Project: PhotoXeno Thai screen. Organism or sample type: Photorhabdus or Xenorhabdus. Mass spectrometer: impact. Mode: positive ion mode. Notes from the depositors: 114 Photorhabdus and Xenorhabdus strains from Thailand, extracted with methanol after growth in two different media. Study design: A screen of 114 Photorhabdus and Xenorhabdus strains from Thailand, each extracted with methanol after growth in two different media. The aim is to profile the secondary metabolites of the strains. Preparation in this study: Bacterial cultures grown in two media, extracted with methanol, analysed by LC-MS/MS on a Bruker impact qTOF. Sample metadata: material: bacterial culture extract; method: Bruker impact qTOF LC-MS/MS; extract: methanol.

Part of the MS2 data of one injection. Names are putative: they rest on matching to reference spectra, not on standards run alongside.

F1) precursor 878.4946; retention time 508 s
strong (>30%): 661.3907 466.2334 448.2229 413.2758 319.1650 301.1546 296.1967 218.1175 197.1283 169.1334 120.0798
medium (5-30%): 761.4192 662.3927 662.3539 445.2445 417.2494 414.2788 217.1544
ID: Fragments: 218.1175 C13H16NO2+, 217.1544 C10H21N2O3+, 197.1283 C10H17N2O2+, 169.1334 C9H17N2O+, 120.0798 C8H10N+. Ion formula C46H68N7O10+; adduct and structure open. Confidence 0.90.

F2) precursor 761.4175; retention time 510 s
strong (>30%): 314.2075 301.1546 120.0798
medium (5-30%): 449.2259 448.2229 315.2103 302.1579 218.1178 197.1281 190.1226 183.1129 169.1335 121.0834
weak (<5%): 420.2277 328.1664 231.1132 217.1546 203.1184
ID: Diagnostic: 120.0798 phenylalanine immonium. Level 3: C41H56N6O8 | [M+H]+ | xentrivalpeptide Q or isomer | CC(C)C(NC(=O)Cc1ccccc1)C(=O)NC1C(=O)NC(Cc2ccccc2)C(=O)N2CCCC2C(=O)NC(C(C)C)C(=O)NC(C(C)C)C(=O)OC1C. Belongs to Organic acids and derivatives > Peptidomimetics. May be an in-source fragment of F1.

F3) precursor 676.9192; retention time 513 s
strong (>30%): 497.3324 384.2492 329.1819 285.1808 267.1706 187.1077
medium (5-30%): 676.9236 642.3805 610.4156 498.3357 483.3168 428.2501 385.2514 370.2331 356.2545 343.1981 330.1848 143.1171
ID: No confident match or formula.

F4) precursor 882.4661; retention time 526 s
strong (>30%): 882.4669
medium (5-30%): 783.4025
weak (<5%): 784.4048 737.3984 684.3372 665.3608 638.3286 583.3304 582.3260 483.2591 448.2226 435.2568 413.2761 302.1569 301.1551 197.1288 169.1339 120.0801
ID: Fragment formulas: 169.1339 C9H17N2O+, 120.0801 C8H10N+. xentrivalpeptide A, CC(C)C(NC(=O)Cc1ccccc1)C(=O)NC1C(=O)NC(Cc2ccccc2)C(=O)N2CCCC2C(=O)NC(C(C)C)C(=O)NC(C(C)C)C(=O)NC(C(C)C)C(=O)OC1C or a close isomer (C46H65N7O9, [M+Na]+). Confidence 0.90.
Chance of each structure for C46H65N7O9 [M+Na]+: xentrivalpeptide A, CC(C)C(NC(=O)Cc1ccccc1)C(=O)NC1C(=O)NC(Cc2ccccc2)C(=O)N2CCCC2C(=O)NC(C(C)C)C(=O)NC(C(C)C)C(=O)NC(C(C)C)C(=O)OC1C 43%; not listed 57%

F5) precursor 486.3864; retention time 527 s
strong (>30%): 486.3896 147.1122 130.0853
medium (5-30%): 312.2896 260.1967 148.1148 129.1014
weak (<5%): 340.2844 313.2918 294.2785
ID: Assigned ions: 147.1122 C6H15N2O2+, 130.0853 C6H12NO2+. C26H52N3O5+; most likely C26H51N3O5 as [M+H]+. No structure assigned. Likely class: Polypeptides. Confidence 1.00.
Chance of each structure for C26H51N3O5 [M+H]+: CCCCCCCCCCCC(O)CC(=O)NC(C(=O)NC(CCCCN)C(=O)O)C(C)CC (in silico) 9%; CCCCCCCCCCCC(O)CC(=O)NC(CC(C)C)C(=O)NC(CCCCN)C(=O)O (in silico) 4%; not listed 87%

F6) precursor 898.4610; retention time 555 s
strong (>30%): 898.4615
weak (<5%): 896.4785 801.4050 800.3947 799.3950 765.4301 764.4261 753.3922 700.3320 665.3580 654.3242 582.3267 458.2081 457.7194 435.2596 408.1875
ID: C46H65N7NaO10+; most likely C46H65N7O10 as [M+Na]+. No structure assigned. Likely class: Peptidomimetics. Another ion of the same compound would help confirm this. Confidence 0.91.

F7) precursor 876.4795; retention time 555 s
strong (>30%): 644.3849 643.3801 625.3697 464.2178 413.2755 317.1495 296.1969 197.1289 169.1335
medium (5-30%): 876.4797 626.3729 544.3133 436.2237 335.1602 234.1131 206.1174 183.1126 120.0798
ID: Fragment formulas: 197.1289 C10H17N2O2+, 169.1335 C9H17N2O+, 120.0798 C8H10N+. Level 3: related to the [M+H]+ ion of xentrivalpeptide A, CC(C)C(NC(=O)Cc1ccccc1)C(=O)NC1C(=O)NC(Cc2ccccc2)C(=O)N2CCCC2C(=O)NC(C(C)C)C(=O)NC(C(C)C)C(=O)NC(C(C)C)C(=O)OC1C, with +O (+15.9949 Da). 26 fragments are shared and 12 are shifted. That gives C46H65N7O10 ([M+H]+). Most simply an extra oxygen (hydroxylated or oxidized form), position undetermined.

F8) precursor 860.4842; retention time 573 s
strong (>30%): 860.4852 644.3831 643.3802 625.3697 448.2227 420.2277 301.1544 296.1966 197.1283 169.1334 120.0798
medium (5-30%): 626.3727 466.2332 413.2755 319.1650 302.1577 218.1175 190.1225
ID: Fragments: 218.1175 C13H16NO2+, 197.1283 C10H17N2O2+, 169.1334 C9H17N2O+, 120.0798 C8H10N+. Level 2: xentrivalpeptide A | C46H65N7O9 | [M+H]+ | CC(C)C(NC(=O)Cc1ccccc1)C(=O)NC1C(=O)NC(Cc2ccccc2)C(=O)N2CCCC2C(=O)NC(C(C)C)C(=O)NC(C(C)C)C(=O)NC(C(C)C)C(=O)OC1C. Belongs to Organic acids and derivatives > Peptidomimetics.

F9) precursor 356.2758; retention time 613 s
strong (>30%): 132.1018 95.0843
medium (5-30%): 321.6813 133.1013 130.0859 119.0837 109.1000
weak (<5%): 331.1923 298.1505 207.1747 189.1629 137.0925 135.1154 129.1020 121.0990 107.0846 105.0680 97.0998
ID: Fragments: 132.1018 C6H14NO2+, 95.0843 C7H11+. C20H38NO4+; most likely C20H37NO4 as [M+H]+. No structure assigned. Confidence 0.94.

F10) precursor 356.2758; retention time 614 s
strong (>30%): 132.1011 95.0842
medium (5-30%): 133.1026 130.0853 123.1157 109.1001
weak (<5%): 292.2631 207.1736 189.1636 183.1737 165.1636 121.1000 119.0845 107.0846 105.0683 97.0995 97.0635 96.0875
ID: Main product ions: 132.1011 C6H14NO2+, 109.1001 C8H13+, 95.0842 C7H11+. C20H38NO4+; most likely C20H37NO4 as [M+H]+. No structure assigned. Likely class: Carboxylic acids and derivatives. Confidence 0.96.

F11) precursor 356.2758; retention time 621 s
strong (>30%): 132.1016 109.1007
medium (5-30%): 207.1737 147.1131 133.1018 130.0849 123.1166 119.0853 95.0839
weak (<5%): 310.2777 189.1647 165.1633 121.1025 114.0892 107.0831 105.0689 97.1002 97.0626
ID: Peaks explained: 133.1018 C10H13+, 132.1016 C6H14NO2+, 109.1007 C8H13+, 95.0839 C7H11+. C20H38NO4+; most likely C20H37NO4 as [M+H]+. No structure assigned. Likely class: Carboxylic acids and derivatives. Confidence 0.95.

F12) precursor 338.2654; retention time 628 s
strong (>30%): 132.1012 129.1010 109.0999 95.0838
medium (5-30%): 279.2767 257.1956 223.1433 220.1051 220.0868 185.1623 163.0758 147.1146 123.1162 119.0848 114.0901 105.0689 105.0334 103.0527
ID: Main product ions: 163.0758 C10H11O2+, 132.1012 C6H14NO2+, 123.1162 C9H15+, 114.0901 C6H12NO+, 109.0999 C8H13+, 95.0838 C7H11+. Ion formula C20H36NO3+; adduct and structure open. Confidence 0.94.

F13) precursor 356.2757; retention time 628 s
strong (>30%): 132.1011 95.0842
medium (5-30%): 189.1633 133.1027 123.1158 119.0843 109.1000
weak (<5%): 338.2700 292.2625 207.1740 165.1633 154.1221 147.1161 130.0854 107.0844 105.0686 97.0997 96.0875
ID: Main product ions: 189.1633 C14H21+, 132.1011 C6H14NO2+, 123.1158 C9H15+, 119.0843 C9H11+, 109.1000 C8H13+, 95.0842 C7H11+. C20H38NO4+; most likely C20H37NO4 as [M+H]+. No structure assigned. Likely class: Carboxylic acids and derivatives. Confidence 0.96.

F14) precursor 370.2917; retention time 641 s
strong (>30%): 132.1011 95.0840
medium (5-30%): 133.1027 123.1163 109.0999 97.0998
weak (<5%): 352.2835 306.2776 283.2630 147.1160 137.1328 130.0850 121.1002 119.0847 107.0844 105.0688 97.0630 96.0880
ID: Fragments: 132.1011 C6H14NO2+, 130.0850 C6H12NO2+, 123.1163 C9H15+, 109.0999 C8H13+, 97.0998 C7H13+, 95.0840 C7H11+. Ion formula probably C21H40NO4+. Confidence 0.80.

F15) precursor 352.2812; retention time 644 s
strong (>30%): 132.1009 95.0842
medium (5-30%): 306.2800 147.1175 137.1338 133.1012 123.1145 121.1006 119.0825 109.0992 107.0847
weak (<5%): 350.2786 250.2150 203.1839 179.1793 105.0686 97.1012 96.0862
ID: Peaks explained: 132.1009 C6H14NO2+, 95.0842 C7H11+. Ion formula C21H38NO3+; adduct and structure open. Confidence 0.94.

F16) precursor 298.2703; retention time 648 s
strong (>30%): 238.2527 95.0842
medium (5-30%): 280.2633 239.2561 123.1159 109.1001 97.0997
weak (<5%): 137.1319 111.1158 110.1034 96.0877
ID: C18H36NO2+; most likely C18H35NO2 as [M+H]+. No structure assigned. Confidence 0.73.
Chance of each structure for C18H35NO2 [M+H]+: CC(=O)NCCCCCCCC=CCCCCCCCO (in silico) 12%; C=CCCCCCCCCCCCC(O)C(C)NC(C)=O (in silico) 3%; not listed 85%

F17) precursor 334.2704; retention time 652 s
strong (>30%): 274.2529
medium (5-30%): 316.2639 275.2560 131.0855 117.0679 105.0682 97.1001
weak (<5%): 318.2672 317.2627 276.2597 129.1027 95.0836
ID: Main product ions: 316.2639 C21H34NO+, 274.2529 C19H32N+. C21H36NO2+; most likely C21H35NO2 as [M+H]+. No structure assigned. Confidence 0.98.

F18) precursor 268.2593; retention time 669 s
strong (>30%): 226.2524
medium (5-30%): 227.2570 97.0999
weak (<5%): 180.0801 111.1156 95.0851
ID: Fragment formulas: 226.2524 C15H32N+, 97.0999 C7H13+. Ion formula C17H34NO+; adduct and structure open. Confidence 0.97.
Chance of each structure for C17H33NO [M+H]+: CCCCC=CCCCCCCCCCNC(C)=O (in silico) 17%; not listed 83%

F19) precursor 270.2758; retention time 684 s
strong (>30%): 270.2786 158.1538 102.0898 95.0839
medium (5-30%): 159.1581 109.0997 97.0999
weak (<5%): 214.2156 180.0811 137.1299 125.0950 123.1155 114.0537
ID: Assigned ions: 158.1538 C9H20NO+, 95.0839 C7H11+. C17H36NO+; most likely C17H35NO as [M+H]+. No structure assigned. Confidence 0.93.
Chance of each structure for C17H35NO [M+H]+: N-octylnonanamide, CCCCCCCCNC(=O)CCCCCCCC 14%; N-(2-ethylhexyl)-3,5,5-trimethylhexanamide, CCCCC(CC)CNC(=O)CC(C)CC(C)(C)C 9%; 7-methyl-N-octyloctanamide, CCCCCCCCNC(=O)CCCCCC(C)C 6%; not listed 71%

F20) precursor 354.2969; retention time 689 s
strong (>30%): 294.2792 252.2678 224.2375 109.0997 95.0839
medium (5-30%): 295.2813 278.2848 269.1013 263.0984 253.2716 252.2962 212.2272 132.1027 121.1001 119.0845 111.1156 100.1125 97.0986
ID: Fragments: 294.2792 C19H36NO+, 252.2678 C17H34N+, 224.2375 C15H30N+, 95.0839 C7H11+. Ion formula C21H40NO3+; adduct and structure open. Confidence 0.90.
